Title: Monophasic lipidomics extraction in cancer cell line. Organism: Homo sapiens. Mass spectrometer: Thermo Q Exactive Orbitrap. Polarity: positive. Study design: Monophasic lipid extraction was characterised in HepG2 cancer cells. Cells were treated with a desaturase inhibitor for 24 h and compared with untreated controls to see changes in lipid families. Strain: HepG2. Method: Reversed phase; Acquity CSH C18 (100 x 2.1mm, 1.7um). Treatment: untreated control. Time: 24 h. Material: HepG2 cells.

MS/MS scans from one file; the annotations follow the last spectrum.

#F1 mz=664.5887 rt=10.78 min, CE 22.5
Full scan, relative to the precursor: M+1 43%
88.1123(14);102.1278(10);121.1015(8) C9H13+;262.2523(54) C18H32N+;313.2743(14) C19H37O3+;339.2891(100) C21H39O3+;
365.3062(33) C23H41O3+;450.1800(9);602.5847(29) C40H76NO2+ (loss of CH2O3);629.5479(76) C41H73O4+ (loss of H2O + NH3)
#F2 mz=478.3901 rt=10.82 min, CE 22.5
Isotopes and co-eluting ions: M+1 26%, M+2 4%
88.1121(100) C5H14N+;102.1280(3)
#F3 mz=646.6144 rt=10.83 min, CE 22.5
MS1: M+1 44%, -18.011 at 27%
250.2530(9) C17H32N+;252.2687(7) C17H34N+;262.2527(98) C18H32N+;264.2686(100) C18H34N+;280.2637(14) C18H34NO+;282.2791(15) C18H36NO+;
598.5889(5) C41H76NO+ (loss of CH4O2);610.5963(14);628.6035(38) C42H78NO2+ (loss of H2O)
#F4 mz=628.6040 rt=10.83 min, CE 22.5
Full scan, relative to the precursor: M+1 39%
88.1124(32) C5H14N+;126.0337(7);262.2526(100) C18H32N+;264.2683(91) C18H34N+;280.2637(10) C18H34NO+;282.2799(8) C18H36NO+;
300.7779(8);309.2798(11) C20H37O2+;383.3154(9);628.6034(40) C42H78NO2+ (precursor)
#F5 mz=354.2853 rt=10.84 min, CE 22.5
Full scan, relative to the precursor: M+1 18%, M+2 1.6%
59.0494(6) C3H7O+;87.0441(2);88.1120(2);103.0754(100) C5H11O2+;119.0703(5) C5H11O3+;163.1331(4);
175.1326(7) C9H19O3+
#F6 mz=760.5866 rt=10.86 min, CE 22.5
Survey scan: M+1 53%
88.1125(3);184.0733(100) C5H15NO4P+;760.5829(4) C42H83NO8P+ (precursor)
#F7 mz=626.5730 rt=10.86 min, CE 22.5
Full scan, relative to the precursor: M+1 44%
88.1119(6) C5H14N+;109.1011(5) C8H13+;313.2737(65) C19H37O3+;327.2880(17) C20H39O3+;339.2890(18) C21H39O3+;353.3047(52) C22H41O3+;
498.2268(6);563.0017(5);591.5344(100) C38H71O4+ (loss of H2O + NH3);603.7036(5)
#F8 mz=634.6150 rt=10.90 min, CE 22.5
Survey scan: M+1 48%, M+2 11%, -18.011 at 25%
88.1119(5) C5H14N+;131.8726(3);190.9951(4);233.7467(4);250.2533(19) C17H32N+;264.2688(48) C18H34N+;
278.2841(100) C19H36N+;296.2952(8) C19H38NO+;598.5908(14) C41H76NO+ (loss of 2 H2O);616.5997(33) C41H78NO2+ (loss of H2O)

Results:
F1 (664.5887): Ion formula C41H78NO5+; adduct and structure open. Estimated probability 1.00.
F2 (478.3901): Ion formula C29H52NO4+; adduct and structure open. Estimated probability 0.97.
F3 (646.6144): Cer 42:3;O2, C42H79NO3, [M+H]+; ceramide by its class-specific fragments.
F4 (628.6040): Ion formula C42H78NO2+; adduct and structure open. Estimated probability 0.99.
F5 (354.2853): Ion C17H40NO6+, likely [M+NH4]+ of C17H36O6; structure open. Class: Organooxygen compounds. Estimated probability 0.93.
Structure candidates for C17H36O6 [M+NH4]+, most likely first: CCCCOCCOCCOCOCCOCCOCCCC 24%; none of these 76%
F6 (760.5866): phosphatidylcholine; PC 34:1; C42H82NO8P; [M+H]+.
F7 (626.5730): Fragments are those of a diacylglycerol. Mass fits DG 16:0_19:1, C38H72O5, as [M+NH4]+.
F8 (634.6150): Ion formula C41H80NO3+; adduct and structure open. Estimated probability 0.98.
